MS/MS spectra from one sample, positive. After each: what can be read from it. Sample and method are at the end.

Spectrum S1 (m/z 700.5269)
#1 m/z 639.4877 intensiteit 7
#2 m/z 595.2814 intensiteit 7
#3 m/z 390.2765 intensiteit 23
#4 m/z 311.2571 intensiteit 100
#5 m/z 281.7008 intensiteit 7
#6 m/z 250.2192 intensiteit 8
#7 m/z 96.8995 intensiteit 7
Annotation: Assigned ions: 390.2765 C20H41NO4P+, 311.2571 C19H35O3+. The ion is C39H75NO7P+. Class: Glycerophospholipids.

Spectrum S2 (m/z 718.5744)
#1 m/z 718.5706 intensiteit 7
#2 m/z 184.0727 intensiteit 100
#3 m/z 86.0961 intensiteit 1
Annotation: [M+H]+ of PC O-32:1, C40H80NO7P.

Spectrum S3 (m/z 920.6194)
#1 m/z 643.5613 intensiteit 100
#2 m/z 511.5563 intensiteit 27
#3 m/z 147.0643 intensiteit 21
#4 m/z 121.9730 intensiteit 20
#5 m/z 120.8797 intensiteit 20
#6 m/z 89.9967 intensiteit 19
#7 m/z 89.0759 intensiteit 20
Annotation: Assigned ions: 643.5613 C42H75O4+, 147.0643 C6H11O4+. Lipid: PI 39:3 (C48H87O13P, [M+NH4]+).

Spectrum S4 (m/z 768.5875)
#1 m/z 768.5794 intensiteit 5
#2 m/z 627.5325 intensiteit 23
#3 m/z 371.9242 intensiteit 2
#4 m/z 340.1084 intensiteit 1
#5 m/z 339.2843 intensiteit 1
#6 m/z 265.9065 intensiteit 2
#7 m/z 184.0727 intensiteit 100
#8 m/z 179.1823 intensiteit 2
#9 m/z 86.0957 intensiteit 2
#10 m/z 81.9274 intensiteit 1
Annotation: Assigned ions: 627.5325 C41H71O4+, 184.0727 C5H15NO4P+. [M+H]+ of PC O-36:4, C44H82NO7P (rule-based lipid annotation).

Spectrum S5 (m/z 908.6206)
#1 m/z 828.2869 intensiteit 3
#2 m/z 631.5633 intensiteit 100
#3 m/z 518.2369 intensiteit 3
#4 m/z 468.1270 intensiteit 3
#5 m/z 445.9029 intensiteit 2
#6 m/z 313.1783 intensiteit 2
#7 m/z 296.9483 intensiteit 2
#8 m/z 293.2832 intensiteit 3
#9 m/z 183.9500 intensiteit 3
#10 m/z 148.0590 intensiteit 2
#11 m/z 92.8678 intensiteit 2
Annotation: Fragments are those of a phosphatidylinositol. Mass fits PI 38:2, C47H87O13P, as [M+NH4]+.

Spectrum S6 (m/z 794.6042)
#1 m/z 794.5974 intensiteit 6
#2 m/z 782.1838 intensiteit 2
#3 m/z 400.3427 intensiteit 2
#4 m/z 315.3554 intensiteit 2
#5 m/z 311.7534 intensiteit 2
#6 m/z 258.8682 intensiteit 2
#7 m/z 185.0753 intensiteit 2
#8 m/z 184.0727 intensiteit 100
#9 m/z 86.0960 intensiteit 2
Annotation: Level 3: PC O-38:5 | C46H84NO7P | [M+H]+.

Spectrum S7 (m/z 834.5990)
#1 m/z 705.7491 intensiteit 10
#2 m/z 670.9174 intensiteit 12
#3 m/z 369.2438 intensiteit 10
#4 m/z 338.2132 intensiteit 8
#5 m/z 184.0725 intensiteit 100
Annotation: [M+H]+ of PC 40:6, C48H84NO8P (rule-based lipid annotation).

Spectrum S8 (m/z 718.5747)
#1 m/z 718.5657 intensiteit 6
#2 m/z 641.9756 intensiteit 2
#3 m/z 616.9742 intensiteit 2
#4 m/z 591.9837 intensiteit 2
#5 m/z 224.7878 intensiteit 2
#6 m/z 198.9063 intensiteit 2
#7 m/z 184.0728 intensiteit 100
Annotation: Lipid: PC O-32:1 (C40H80NO7P, [M+H]+).

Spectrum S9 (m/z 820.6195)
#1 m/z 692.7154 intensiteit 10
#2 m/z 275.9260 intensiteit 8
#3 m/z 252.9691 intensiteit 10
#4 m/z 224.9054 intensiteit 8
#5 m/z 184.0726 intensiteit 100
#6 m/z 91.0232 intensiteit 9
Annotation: [M+H]+ of PC O-40:6, C48H86NO7P (rule-based lipid annotation).

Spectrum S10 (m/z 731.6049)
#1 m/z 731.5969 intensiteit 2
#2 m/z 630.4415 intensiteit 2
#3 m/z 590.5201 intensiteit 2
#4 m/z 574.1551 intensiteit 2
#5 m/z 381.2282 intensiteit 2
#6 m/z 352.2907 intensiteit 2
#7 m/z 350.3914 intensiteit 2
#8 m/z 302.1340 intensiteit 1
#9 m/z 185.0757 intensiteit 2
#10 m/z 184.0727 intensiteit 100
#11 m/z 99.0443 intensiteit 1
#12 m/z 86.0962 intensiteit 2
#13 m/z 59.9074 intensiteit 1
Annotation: sphingomyelin; SM 36:1;O2; C41H83N2O6P; [M+H]+.

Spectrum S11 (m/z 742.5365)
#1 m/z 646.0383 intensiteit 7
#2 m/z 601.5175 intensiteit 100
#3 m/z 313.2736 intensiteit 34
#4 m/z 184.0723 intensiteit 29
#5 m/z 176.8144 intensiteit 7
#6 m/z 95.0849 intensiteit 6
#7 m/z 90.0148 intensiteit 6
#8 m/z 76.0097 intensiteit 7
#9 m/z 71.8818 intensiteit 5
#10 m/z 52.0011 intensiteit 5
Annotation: Peaks explained: 601.5175 C39H69O4+, 313.2736 C19H37O3+. The ion is C41H77NO8P+. Class: Glycerophospholipids.

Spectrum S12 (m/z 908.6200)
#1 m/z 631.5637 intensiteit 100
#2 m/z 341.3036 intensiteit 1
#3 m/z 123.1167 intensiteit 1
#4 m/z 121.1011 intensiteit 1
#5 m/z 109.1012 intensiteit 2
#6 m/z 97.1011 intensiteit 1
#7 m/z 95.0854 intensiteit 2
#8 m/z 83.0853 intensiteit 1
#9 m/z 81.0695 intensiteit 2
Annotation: PI 38:2, C47H87O13P, [M+NH4]+; phosphatidylinositol by its class-specific fragments.

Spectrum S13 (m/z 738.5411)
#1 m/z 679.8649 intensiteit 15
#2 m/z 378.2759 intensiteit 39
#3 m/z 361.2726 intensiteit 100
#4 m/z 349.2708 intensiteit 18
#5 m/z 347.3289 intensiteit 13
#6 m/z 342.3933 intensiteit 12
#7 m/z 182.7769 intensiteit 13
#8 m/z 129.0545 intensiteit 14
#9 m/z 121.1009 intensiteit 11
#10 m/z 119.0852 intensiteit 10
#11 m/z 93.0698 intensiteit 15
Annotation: Assigned ions: 378.2759 C19H41NO4P+, 361.2726 C23H37O3+, 93.0698 C7H9+. The ion is C42H77NO7P+. Class: Glycerophospholipids.

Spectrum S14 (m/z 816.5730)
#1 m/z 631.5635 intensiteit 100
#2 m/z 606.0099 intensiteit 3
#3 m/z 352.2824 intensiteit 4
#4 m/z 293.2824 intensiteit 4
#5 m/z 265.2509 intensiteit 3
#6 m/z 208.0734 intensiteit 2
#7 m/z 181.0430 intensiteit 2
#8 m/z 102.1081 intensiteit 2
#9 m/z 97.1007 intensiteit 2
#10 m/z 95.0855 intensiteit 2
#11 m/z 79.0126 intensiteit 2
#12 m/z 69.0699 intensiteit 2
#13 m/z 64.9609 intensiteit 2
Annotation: PS 38:2, C44H82NO10P, [M+H]+; phosphatidylserine by its class-specific fragments. Only the total of carbons and double bonds is known.

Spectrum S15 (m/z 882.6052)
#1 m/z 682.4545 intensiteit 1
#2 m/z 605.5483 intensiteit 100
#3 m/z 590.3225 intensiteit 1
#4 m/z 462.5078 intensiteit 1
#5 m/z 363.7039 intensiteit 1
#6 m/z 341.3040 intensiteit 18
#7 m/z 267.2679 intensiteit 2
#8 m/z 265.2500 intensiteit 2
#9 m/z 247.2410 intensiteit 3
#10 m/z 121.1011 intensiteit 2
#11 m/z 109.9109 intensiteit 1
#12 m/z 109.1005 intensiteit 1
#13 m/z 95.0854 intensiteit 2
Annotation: Peaks explained: 605.5483 C39H73O4+, 341.3040 C21H41O3+. phosphatidylinositol; PI 36:1; C45H85O13P; [M+NH4]+.

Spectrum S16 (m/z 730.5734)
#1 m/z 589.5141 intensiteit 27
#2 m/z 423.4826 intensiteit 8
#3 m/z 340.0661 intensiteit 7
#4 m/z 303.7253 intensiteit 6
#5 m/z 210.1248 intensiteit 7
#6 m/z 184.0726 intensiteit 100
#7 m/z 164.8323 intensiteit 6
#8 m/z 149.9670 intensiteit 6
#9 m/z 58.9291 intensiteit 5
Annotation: Main product ions: 210.1248 C8H21NO3P+, 184.0726 C5H15NO4P+. The ion is C41H81NO7P+. Class: Glycerophospholipids.

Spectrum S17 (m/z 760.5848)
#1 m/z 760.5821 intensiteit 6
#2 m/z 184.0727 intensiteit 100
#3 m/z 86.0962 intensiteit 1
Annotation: Likely formula C42H82NO8P ([M+H]+, ion C42H83NO8P+).

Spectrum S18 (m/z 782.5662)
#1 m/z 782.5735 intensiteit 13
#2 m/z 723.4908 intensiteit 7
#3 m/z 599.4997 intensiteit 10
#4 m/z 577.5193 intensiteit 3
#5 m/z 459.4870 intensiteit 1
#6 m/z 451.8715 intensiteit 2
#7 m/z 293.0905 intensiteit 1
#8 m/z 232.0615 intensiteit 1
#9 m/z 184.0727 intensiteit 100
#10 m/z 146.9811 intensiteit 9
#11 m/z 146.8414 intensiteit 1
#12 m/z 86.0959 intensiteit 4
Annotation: The ion is C42H82NNaO8P+. Class: Glycerophospholipids.

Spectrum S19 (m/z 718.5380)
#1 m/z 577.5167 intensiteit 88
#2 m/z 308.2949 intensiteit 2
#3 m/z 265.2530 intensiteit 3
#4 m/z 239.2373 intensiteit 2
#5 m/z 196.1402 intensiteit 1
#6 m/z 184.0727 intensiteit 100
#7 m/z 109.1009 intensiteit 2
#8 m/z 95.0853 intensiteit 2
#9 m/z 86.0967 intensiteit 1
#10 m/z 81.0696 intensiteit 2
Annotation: Fragment formulas: 577.5167 C37H69O4+, 184.0727 C5H15NO4P+. The ion is C39H77NO8P+. Class: Glycerophospholipids.

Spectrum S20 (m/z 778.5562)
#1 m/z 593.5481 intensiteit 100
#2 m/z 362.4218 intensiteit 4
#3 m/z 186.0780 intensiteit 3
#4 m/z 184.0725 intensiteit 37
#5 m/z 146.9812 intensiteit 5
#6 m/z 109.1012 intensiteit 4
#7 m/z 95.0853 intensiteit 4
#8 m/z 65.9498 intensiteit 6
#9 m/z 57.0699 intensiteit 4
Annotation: [M+H]+ of PS 35:0, C41H80NO10P.

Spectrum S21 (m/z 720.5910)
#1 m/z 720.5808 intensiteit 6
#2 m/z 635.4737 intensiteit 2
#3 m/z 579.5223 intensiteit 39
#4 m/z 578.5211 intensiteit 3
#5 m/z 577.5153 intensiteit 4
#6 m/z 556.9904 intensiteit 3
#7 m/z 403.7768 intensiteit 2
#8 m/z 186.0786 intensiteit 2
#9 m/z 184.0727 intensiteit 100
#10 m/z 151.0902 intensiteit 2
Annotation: Assigned ions: 577.5153 C37H69O4+, 184.0727 C5H15NO4P+. [M+H]+ of PC O-32:0, C40H82NO7P (rule-based lipid annotation).

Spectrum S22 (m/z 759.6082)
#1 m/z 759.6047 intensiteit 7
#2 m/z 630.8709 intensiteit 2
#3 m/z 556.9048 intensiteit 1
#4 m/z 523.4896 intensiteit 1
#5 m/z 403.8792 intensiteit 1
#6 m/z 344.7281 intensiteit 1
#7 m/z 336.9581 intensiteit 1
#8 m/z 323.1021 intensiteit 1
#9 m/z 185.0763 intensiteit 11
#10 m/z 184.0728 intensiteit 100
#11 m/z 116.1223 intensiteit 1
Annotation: Unknown.

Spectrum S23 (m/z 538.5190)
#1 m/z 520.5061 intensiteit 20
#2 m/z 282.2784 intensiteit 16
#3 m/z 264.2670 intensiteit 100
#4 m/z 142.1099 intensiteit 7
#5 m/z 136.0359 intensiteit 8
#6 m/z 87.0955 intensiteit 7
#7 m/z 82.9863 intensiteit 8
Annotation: Peaks explained: 520.5061 C34H66NO2+, 282.2784 C18H36NO+, 264.2670 C18H34N+. Fragments are those of a ceramide. Mass fits Cer 18:1;O2/16:0, C34H67NO3, as [M+H]+. Double-bond positions are not determined.

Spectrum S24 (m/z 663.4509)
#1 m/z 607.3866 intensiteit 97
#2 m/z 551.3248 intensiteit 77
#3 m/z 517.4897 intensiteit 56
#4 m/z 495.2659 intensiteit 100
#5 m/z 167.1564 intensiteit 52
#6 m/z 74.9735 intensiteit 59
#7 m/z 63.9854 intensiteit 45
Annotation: Unassigned.

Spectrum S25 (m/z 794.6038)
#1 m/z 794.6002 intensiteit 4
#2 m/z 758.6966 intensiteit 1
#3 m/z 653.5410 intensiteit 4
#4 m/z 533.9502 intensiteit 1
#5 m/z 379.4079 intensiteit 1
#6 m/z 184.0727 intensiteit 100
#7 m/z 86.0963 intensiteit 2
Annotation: Lipid: PC O-38:5 (C46H84NO7P, [M+H]+).

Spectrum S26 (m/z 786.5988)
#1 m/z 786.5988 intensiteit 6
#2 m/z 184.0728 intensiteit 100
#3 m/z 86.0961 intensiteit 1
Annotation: The ion is C44H85NO8P+.

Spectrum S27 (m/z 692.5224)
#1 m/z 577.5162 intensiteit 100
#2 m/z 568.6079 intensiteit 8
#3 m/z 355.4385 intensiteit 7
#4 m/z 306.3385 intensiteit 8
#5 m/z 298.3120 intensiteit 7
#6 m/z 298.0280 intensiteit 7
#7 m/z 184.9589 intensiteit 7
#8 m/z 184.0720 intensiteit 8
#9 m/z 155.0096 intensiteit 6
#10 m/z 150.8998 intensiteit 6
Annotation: The ion is C37H75NO8P+. Class: Glycerophospholipids.

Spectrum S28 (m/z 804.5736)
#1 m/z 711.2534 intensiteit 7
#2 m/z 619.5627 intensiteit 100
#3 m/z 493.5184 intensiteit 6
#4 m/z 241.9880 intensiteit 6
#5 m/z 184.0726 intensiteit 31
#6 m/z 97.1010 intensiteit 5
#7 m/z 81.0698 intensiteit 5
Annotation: Peaks explained: 619.5627 C40H75O4+, 97.1010 C7H13+, 81.0698 C6H9+. Lipid: PS 37:1 (C43H82NO10P, [M+H]+).

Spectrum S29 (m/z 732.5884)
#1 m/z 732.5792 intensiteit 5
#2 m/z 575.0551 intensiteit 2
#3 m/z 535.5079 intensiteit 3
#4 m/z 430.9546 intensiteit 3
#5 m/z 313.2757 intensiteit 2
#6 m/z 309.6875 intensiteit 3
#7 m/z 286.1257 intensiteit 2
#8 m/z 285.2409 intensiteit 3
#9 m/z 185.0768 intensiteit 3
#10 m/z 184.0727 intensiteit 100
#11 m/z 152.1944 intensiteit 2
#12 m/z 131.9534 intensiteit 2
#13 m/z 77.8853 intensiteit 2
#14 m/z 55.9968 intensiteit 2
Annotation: Lipid: PC O-33:1 (C41H82NO7P, [M+H]+).

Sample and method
Organism or sample type: Homo sapiens
Instrument: Thermo Q Exactive Orbitrap
Extract: butanol-methanol 1:1
Genotype: THEM6 overexpression
Strain: CWR22res
Material: prostate cancer cells
This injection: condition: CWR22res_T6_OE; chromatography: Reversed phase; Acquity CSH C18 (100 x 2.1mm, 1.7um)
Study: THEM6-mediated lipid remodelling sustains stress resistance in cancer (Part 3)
